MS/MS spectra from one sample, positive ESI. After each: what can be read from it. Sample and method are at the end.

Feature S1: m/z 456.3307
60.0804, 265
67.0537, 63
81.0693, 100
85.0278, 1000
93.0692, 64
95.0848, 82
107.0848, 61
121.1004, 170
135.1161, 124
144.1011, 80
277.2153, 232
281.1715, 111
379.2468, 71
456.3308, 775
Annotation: CAR 18:2;O2, C25H45NO6, [M+H]+; acylcarnitine by its class-specific fragments. Observed at 12.4 min.
Assigned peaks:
- 60.0804 C3H10N+
- 67.0537 C5H7+
- 81.0693 C6H9+
- 85.0278 C4H5O2+
- 93.0692 C7H9+
- 95.0848 C7H11+
- 107.0848 C8H11+
- 121.1004 C9H13+
- 135.1161 C10H15+
- 144.1011 C7H14NO2+
- 277.2153 C18H29O2+
- 456.3308 C25H46NO6+ (precursor)

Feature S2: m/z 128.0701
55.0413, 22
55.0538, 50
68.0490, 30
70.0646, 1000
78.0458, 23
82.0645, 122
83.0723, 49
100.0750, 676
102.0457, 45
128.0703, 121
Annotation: Unassigned. Observed at 12.4 min.

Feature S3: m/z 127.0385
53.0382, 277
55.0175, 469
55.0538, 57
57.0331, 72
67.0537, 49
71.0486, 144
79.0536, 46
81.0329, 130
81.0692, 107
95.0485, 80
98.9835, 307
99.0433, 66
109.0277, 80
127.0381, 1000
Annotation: Ion formula C6H7O3+; adduct and structure open. Observed at 12.4 min.
Assigned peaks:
- 53.0382 C4H5+ (C2H2O3 lost)
- 55.0175 C3H3O+ (C3H4O2 lost)
- 55.0538 C4H7+ (C2O3 lost)
- 57.0331 C3H5O+ (C3H2O2 lost)
- 71.0486 C4H7O+ (C2O2 lost)
- 81.0329 C5H5O+ (CH2O2 lost)
- 99.0433 C5H7O2+ (CO lost)
- 109.0277 C6H5O2+ (H2O lost)
- 127.0381 C6H7O3+ (precursor)

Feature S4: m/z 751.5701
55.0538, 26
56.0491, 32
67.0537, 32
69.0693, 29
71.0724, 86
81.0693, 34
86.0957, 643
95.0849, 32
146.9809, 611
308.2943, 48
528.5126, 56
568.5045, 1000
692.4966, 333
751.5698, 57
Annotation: Ion C41H81N2NaO6P+, likely [M+Na]+ of C41H81N2O6P; structure open. Class: Sphingolipids. Observed at 12.4 min.
Assigned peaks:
- 86.0957 C5H12N+
- 146.9809 C2H5NaO4P+
- 568.5045 C38H66NO2+
- 692.4966 C38H72NNaO6P+ (C3H9N lost)
- 751.5698 C41H81N2NaO6P+ (precursor)

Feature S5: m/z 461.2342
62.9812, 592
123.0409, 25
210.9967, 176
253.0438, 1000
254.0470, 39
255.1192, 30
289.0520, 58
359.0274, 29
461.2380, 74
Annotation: No confident match or formula. Observed at 12.3 min.

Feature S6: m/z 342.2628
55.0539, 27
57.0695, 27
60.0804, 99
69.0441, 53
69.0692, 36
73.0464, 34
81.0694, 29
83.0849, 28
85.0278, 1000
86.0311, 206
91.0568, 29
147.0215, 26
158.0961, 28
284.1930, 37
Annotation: Ion formula C19H36NO4+; adduct and structure open. Class: Fatty Acyls. Observed at 12.4 min.
Assigned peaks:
- 60.0804 C3H10N+
- 85.0278 C4H5O2+

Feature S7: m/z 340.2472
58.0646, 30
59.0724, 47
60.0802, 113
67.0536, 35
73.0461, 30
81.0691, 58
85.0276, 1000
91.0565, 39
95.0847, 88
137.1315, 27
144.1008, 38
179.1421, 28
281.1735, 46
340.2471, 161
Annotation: Lipid: CAR 12:2 (C19H33NO4, [M+H]+). Observed at 12.4 min.
Assigned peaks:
- 60.0802 C3H10N+
- 81.0691 C6H9+
- 85.0276 C4H5O2+
- 95.0847 C7H11+
- 281.1735 C16H25O4+ (C3H9N lost)
- 340.2471 C19H34NO4+ (precursor)

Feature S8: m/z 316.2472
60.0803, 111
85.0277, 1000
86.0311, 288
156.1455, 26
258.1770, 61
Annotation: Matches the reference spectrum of CAR 10:0: C17H33NO4, ion [M+H]+. The spectrum gives chain length, not branching or attachment site. Compound class: acylcarnitine. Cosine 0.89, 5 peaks. Observed at 12.4 min.
Assigned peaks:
- 60.0803 C3H10N+
- 85.0277 C4H5O2+

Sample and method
Organism: Homo sapiens
Acquired on: Orbitrap Fusion Lumos
Preparation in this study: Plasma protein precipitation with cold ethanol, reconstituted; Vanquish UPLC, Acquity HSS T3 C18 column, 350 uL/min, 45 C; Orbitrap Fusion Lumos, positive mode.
Material: plasma (NIST RM 8231 suite)
Group: suite 3 material C
Extract: cold ethanol protein precipitation
Method: C18 HSS T3, positive mode
Study: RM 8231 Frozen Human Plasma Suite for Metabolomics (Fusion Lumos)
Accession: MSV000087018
